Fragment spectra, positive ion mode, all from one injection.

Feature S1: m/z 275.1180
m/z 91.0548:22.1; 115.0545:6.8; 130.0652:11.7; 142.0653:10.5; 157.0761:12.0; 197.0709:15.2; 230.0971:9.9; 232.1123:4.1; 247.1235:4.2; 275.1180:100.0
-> C18H15N2O+; most likely C18H14N2O as [M+H]+. No structure assigned. (p = 0.71). It comes off at 4.6 min.
Assigned peaks: 275.1180 C18H15N2O+ (precursor); 247.1235 C17H15N2+ (loss of CO); 232.1123 C17H14N+ (loss of HNCO); 230.0971 C17H12N+ (loss of CH3NO); 197.0709 C12H9N2O+ (loss of C6H6); 157.0761 C10H9N2+; 142.0653 C10H8N+; 130.0652 C9H8N+; 115.0545 C9H7+; 91.0548 C7H7+

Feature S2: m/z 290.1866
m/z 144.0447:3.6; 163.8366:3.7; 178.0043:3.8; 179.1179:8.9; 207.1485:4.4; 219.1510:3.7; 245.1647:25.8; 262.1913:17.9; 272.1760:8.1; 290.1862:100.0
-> Composition C16H24N3O2+; not identified further. (p = 0.94). It comes off at 2.7 min.
Assigned peaks: 290.1862 C16H24N3O2+ (precursor); 272.1760 C16H22N3O+ (loss of H2O); 262.1913 C15H24N3O+ (loss of CO); 245.1647 C15H21N2O+ (loss of CH3NO); 179.1179 C10H15N2O+; 144.0447 C9H6NO+

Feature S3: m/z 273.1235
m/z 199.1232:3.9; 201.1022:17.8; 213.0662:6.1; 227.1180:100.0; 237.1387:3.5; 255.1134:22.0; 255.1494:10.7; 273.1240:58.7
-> C15H17N2O3+; most likely C15H16N2O3 as [M+H]+. No structure assigned. (p = 0.89). It comes off at 2.6 min.
Assigned peaks: 273.1240 C15H17N2O3+ (precursor); 255.1134 C15H15N2O2+ (loss of H2O); 227.1180 C14H15N2O+ (loss of CH2O2); 213.0662 C12H9N2O2+ (loss of C3H8O); 201.1022 C12H13N2O+ (loss of C3H4O2)

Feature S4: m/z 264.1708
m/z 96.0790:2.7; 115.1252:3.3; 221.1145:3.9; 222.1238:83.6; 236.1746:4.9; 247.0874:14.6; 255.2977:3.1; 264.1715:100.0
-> Composition C14H22N3O2+; not identified further. Another ion of the same compound would help confirm this. (p = 0.96). It comes off at 3.1 min.
Assigned peaks: 264.1715 C14H22N3O2+ (precursor); 222.1238 C11H16N3O2+ (loss of C3H6)

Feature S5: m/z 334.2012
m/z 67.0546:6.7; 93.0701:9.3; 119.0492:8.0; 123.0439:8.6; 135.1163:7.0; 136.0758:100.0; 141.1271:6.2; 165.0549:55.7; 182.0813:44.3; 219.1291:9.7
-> C19H28NO4+; most likely C19H27NO4 as [M+H]+. No structure assigned. Likely class: Carboxylic acids and derivatives. (p = 0.97). It comes off at 4.0 min.
Assigned peaks: 182.0813 C9H12NO3+; 165.0549 C9H9O3+; 141.1271 C9H17O+; 136.0758 C8H10NO+; 135.1163 C10H15+; 123.0439 C7H7O2+; 119.0492 C8H7O+; 93.0701 C7H9+; 67.0546 C5H7+

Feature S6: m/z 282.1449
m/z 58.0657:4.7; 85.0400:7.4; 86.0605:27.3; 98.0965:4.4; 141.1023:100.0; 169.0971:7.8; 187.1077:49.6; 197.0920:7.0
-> C13H20N3O4+; most likely C13H19N3O4 as [M+H]+. No structure assigned. (p = 0.89). It comes off at 2.4 min.
Assigned peaks: 197.0920 C9H13N2O3+ (loss of C4H7NO); 187.1077 C8H15N2O3+ (loss of C5H5NO); 169.0971 C8H13N2O2+; 141.1023 C7H13N2O+; 98.0965 C6H12N+; 86.0605 C4H8NO+; 85.0400 C3H5N2O+; 58.0657 C3H8N+
Possible structures for C13H19N3O4 [M+H]+ (probability): CC(C)CC1NC(=O)N(CC(=O)N2CCCC2=O)C1=O (in silico): 0.16; other: 0.84

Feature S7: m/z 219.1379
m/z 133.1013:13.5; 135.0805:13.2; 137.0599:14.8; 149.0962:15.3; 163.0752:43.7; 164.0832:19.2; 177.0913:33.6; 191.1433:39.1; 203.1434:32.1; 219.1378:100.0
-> The ion is best explained as C14H19O2+. It comes off at 4.1 min.
Assigned peaks: 219.1378 C14H19O2+ (precursor); 191.1433 C13H19O+ (loss of CO); 177.0913 C11H13O2+ (loss of C3H6); 164.0832 C10H12O2+•; 163.0752 C10H11O2+ (loss of C4H8); 149.0962 C10H13O+ (loss of C4H6O); 137.0599 C8H9O2+ (loss of C6H10); 135.0805 C9H11O+ (loss of C5H8O); 133.1013 C10H13+ (loss of C4H6O2)

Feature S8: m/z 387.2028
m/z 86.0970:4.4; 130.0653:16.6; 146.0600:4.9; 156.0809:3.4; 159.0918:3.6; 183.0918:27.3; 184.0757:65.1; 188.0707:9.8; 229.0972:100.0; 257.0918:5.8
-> Ion C20H27N4O4+; neutral C20H26N4O4, RDBE 10; structure open. It comes off at 2.6 min.
Assigned peaks: 257.0918 C14H13N2O3+; 229.0972 C13H13N2O2+; 188.0707 C11H10NO2+; 184.0757 C12H10NO+; 183.0918 C12H11N2+; 146.0600 C9H8NO+; 130.0653 C9H8N+; 86.0970 C5H12N+

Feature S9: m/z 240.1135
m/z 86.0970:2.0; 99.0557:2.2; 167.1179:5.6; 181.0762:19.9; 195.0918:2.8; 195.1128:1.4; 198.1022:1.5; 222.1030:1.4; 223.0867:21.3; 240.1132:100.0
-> C14H14N3O+; most likely C14H13N3O as [M+H]+. No structure assigned. (p = 0.84). It comes off at 1.5 min.
Assigned peaks: 240.1132 C14H14N3O+ (precursor); 223.0867 C14H11N2O+ (loss of NH3); 222.1030 C14H12N3+ (loss of H2O); 198.1022 C12H12N3+ (loss of C2H2O); 195.0918 C13H11N2+ (loss of CH3NO); 181.0762 C12H9N2+ (loss of C2H5NO); 99.0557 C4H7N2O+

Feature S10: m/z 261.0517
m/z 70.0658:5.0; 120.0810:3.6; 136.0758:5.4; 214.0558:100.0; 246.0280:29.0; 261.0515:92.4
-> Formula only (level 4): C13H12N2S2, [M+H]+. It comes off at 3.0 min.
Assigned peaks: 261.0515 C13H13N2S2+ (precursor); 246.0280 C12H10N2S2+•; 214.0558 C12H10N2S+•; 70.0658 C4H8N+

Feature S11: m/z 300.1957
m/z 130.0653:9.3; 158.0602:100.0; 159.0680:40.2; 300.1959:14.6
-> Composition C19H26NO2+; not identified further. (p = 0.99). It comes off at 3.9 min.
Assigned peaks: 300.1959 C19H26NO2+ (precursor); 159.0680 C10H9NO+•; 158.0602 C10H8NO+; 130.0653 C9H8N+

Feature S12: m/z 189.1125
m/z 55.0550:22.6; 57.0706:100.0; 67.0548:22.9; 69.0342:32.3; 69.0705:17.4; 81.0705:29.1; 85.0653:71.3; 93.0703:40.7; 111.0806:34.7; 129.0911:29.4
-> Composition C9H17O4+; not identified further. (p = 0.99). It comes off at 4.3 min.
Assigned peaks: 129.0911 C7H13O2+ (loss of C2H4O2); 111.0806 C7H11O+ (loss of C2H6O3); 93.0703 C7H9+ (loss of C2H8O4); 85.0653 C5H9O+; 81.0705 C6H9+; 69.0705 C5H9+; 69.0342 C4H5O+; 67.0548 C5H7+; 57.0706 C4H9+; 55.0550 C4H7+

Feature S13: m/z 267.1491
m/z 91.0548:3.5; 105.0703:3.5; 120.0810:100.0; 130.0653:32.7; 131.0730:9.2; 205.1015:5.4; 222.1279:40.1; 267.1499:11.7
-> Composition C17H19N2O+; not identified further. (p = 0.99). It comes off at 2.8 min.
Assigned peaks: 267.1499 C17H19N2O+ (precursor); 222.1279 C16H16N+ (loss of CH3NO); 205.1015 C16H13+ (loss of CH6N2O); 130.0653 C9H8N+; 120.0810 C8H10N+

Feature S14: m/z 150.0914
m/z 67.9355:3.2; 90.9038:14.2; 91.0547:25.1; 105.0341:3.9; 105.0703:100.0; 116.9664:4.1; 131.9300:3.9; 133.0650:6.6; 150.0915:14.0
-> Composition C9H12NO+; not identified further. Likely class: Benzene and substituted derivatives. (p = 1.00). It comes off at 1.9 min.
Assigned peaks: 150.0915 C9H12NO+ (precursor); 133.0650 C9H9O+ (loss of NH3); 105.0703 C8H9+ (loss of CH3NO); 91.0547 C7H7+ (loss of C2H5NO)

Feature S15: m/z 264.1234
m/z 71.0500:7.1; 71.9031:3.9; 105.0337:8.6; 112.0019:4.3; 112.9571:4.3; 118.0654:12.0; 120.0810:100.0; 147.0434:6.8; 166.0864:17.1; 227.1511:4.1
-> C14H18NO4+; most likely C14H17NO4 as [M+H]+. No structure assigned. Likely class: Carboxylic acids and derivatives. (p = 0.93). It comes off at 3.5 min.
Assigned peaks: 166.0864 C9H12NO2+ (loss of C5H6O2); 147.0434 C9H7O2+; 120.0810 C8H10N+; 118.0654 C8H8N+; 105.0337 C7H5O+; 71.0500 C4H7O+
Possible structures for C14H17NO4 [M+H]+ (probability): 2-(2-oxopentanoylamino)-3-phenylpropanoic acid, CCCC(=O)C(=O)NC(Cc1ccccc1)C(=O)O: 0.06; CC(C)C(=O)C(=O)NC(Cc1ccccc1)C(=O)O (in silico): 0.05; 2-(4-oxopentanoylamino)-3-phenylpropanoic acid, CC(=O)CCC(=O)NC(Cc1ccccc1)C(=O)O: 0.04; other: 0.85

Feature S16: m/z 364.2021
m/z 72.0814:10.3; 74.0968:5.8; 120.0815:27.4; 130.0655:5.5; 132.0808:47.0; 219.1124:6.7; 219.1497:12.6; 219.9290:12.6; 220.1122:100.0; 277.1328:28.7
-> C22H26N3O2+; most likely C22H25N3O2 as [M+H]+. No structure assigned. (p = 0.86). It comes off at 3.0 min.
Assigned peaks: 220.1122 C16H14N+; 219.1497 C13H19N2O+; 219.1124 C12H15N2O2+; 132.0808 C9H10N+; 130.0655 C9H8N+; 120.0815 C8H10N+; 74.0968 C4H12N+; 72.0814 C4H10N+

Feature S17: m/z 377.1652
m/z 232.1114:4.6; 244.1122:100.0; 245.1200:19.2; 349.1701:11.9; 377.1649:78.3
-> Ion C26H21N2O+; neutral C26H20N2O, RDBE 18; structure open. It comes off at 3.7 min.
Assigned peaks: 377.1649 C26H21N2O+ (precursor); 349.1701 C25H21N2+ (loss of CO); 245.1200 C18H15N+•; 244.1122 C18H14N+

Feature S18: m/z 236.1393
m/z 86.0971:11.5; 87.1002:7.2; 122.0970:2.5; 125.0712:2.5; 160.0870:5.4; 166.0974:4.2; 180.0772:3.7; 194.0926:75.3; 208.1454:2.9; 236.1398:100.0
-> Composition C12H18N3O2+; not identified further. (p = 0.95). It comes off at 2.2 min.
Assigned peaks: 236.1398 C12H18N3O2+ (precursor); 194.0926 C9H12N3O2+ (loss of C3H6); 180.0772 C8H10N3O2+ (loss of C4H8); 166.0974 C8H12N3O+ (loss of C4H6O); 160.0870 C9H10N3+ (loss of C3H8O2); 86.0971 C5H12N+

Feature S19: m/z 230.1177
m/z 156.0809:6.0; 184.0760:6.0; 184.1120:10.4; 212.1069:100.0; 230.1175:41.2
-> Composition C14H16NO2+; not identified further. (p = 0.99). It comes off at 3.6 min.
Assigned peaks: 230.1175 C14H16NO2+ (precursor); 212.1069 C14H14NO+ (loss of H2O); 184.1120 C13H14N+ (loss of CH2O2); 184.0760 C12H10NO+ (loss of C2H6O); 156.0809 C11H10N+ (loss of C3H6O2)

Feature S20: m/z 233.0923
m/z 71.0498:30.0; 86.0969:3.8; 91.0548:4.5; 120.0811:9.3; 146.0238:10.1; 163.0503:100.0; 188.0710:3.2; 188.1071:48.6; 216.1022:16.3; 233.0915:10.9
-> C12H13N2O3+; most likely C12H12N2O3 as [M+H]+. No structure assigned. (p = 0.97). It comes off at 2.0 min.
Assigned peaks: 233.0915 C12H13N2O3+ (precursor); 163.0503 C8H7N2O2+ (loss of C4H6O); 120.0811 C8H10N+; 91.0548 C7H7+; 71.0498 C4H7O+

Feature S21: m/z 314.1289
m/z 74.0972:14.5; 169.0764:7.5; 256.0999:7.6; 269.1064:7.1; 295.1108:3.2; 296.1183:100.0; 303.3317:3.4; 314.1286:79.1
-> C20H16N3O+; most likely C20H15N3O as [M+H]+. No structure assigned. (p = 0.91). It comes off at 2.7 min.
Assigned peaks: 314.1286 C20H16N3O+ (precursor); 296.1183 C20H14N3+ (loss of H2O); 169.0764 C11H9N2+

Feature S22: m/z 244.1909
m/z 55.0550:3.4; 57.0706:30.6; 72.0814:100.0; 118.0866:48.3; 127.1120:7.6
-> C13H26NO3+; most likely C13H25NO3 as [M+H]+. No structure assigned. (p = 1.00). It comes off at 4.0 min.
Assigned peaks: 127.1120 C8H15O+; 118.0866 C5H12NO2+; 72.0814 C4H10N+; 57.0706 C4H9+
Possible structures for C13H25NO3 [M+H]+ (probability): 2-(octanoylamino)pentanoic acid, CCCCCCCC(=O)NC(CCC)C(=O)O: 0.43; Val-C8:0, CCCCCCCC(=O)NC(C(=O)O)C(C)C: 0.11; other: 0.46

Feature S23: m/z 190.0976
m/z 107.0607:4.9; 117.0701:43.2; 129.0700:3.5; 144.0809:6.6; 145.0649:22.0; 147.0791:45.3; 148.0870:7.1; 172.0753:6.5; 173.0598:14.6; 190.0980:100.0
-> C10H12N3O+; most likely C10H11N3O as [M+H]+. No structure assigned. (p = 0.99). It comes off at 2.1 min.
Assigned peaks: 190.0980 C10H12N3O+ (precursor); 148.0870 C8H10N3+ (loss of C2H2O); 147.0791 C8H9N3+•; 117.0701 C9H9+ (loss of CH3N3O); 107.0607 C6H7N2+ (loss of C4H5NO)

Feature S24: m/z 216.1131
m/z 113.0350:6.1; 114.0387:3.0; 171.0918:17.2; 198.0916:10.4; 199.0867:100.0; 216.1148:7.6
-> C12H14N3O+; most likely C12H13N3O as [M+H]+. No structure assigned. (p = 0.76). It comes off at 1.3 min.
Assigned peaks: 216.1148 C12H14N3O+ (precursor); 199.0867 C12H11N2O+ (loss of NH3); 171.0918 C11H11N2+ (loss of CH3NO)

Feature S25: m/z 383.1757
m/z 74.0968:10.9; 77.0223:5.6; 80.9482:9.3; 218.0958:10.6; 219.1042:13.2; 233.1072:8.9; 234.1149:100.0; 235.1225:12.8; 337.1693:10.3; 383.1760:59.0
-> C25H23N2O2+; most likely C25H22N2O2 as [M+H]+. No structure assigned. Likely class: Carboxylic acids and derivatives. (p = 0.96). It comes off at 3.3 min.
Assigned peaks: 383.1760 C25H23N2O2+ (precursor); 235.1225 C16H15N2+; 234.1149 C16H14N2+•; 233.1072 C16H13N2+; 219.1042 C16H13N+•; 74.0968 C4H12N+

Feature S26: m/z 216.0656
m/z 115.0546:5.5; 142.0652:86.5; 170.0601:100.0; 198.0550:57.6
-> C12H10NO3+; most likely C12H9NO3 as [M+H]+. No structure assigned. (p = 0.96). It comes off at 2.4 min.
Assigned peaks: 198.0550 C12H8NO2+ (loss of H2O); 170.0601 C11H8NO+ (loss of CH2O2); 142.0652 C10H8N+ (loss of C2H2O3); 115.0546 C9H7+

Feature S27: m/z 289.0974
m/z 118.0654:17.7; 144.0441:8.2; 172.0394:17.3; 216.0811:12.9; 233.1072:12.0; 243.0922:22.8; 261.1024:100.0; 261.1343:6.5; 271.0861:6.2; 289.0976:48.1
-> C18H13N2O2+; most likely C18H12N2O2 as [M+H]+. No structure assigned. Likely class: Indoles and derivatives. (p = 0.90). It comes off at 3.7 min.
Assigned peaks: 289.0976 C18H13N2O2+ (precursor); 261.1024 C17H13N2O+ (loss of CO); 243.0922 C17H11N2+ (loss of CH2O2); 233.1072 C16H13N2+ (loss of C2O2); 216.0811 C16H10N+ (loss of C2H3NO2); 172.0394 C10H6NO2+; 144.0441 C9H6NO+; 118.0654 C8H8N+
Possible structures for C18H12N2O2 [M+H]+ (probability): 2-(3-formyl-1H-indol-2-yl)-1H-indole-3-carbaldehyde, O=Cc1c(-c2[nH]c3ccccc3c2C=O)[nH]c2ccccc12: 0.11; O=CC(=C1C(=O)Nc2ccccc21)c1c[nH]c2ccccc12 (in silico): 0.08; 1,2-Bis(1H-indol-3-yl)ethane-1,2-dione, O=C(C(=O)c1c[nH]c2ccccc12)c1c[nH]c2ccccc12: 0.04; other: 0.77

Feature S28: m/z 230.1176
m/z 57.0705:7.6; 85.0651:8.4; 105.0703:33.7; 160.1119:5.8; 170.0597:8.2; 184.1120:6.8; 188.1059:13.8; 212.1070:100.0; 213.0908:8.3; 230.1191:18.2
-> C14H16NO2+; most likely C14H15NO2 as [M+H]+. No structure assigned. (p = 0.86). It comes off at 2.5 min.
Assigned peaks: 230.1191 C14H16NO2+ (precursor); 213.0908 C14H13O2+ (loss of NH3); 212.1070 C14H14NO+ (loss of H2O); 184.1120 C13H14N+ (loss of CH2O2); 170.0597 C11H8NO+ (loss of C3H8O); 160.1119 C11H14N+ (loss of C3H2O2); 105.0703 C8H9+; 85.0651 C5H9O+; 57.0705 C4H9+
Possible structures for C14H15NO2 [M+H]+ (probability): 1-(1H-indol-3-yl)-4-methylpentane-1,2-dione, CC(C)CC(=O)C(=O)c1c[nH]c2ccccc12: 0.06; C#Cc1ccccc1NC(=O)CCCC(C)=O (in silico): 0.04; other: 0.90

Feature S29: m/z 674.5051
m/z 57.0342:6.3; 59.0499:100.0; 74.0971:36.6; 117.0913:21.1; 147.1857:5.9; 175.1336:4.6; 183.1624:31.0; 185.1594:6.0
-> Composition C33H72NO12+; not identified further. Likely class: Organooxygen compounds. (p = 0.97). It comes off at 4.4 min.
Assigned peaks: 175.1336 C9H19O3+; 117.0913 C6H13O2+; 59.0499 C3H7O+; 57.0342 C3H5O+

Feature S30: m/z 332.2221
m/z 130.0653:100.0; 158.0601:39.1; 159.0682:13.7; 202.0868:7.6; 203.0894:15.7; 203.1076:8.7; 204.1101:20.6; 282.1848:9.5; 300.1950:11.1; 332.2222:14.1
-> Composition C20H30NO3+; not identified further. (p = 0.99). It comes off at 3.6 min.
Assigned peaks: 332.2222 C20H30NO3+ (precursor); 203.1076 C13H15O2+; 202.0868 C12H12NO2+; 159.0682 C10H9NO+•; 158.0601 C10H8NO+; 130.0653 C9H8N+

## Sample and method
Sample origin: Bacillus subtilis
Run details: treatment: sulfamethoxazole
Dataset: ChemProp2-Xenobiotic Metabolism
Keywords: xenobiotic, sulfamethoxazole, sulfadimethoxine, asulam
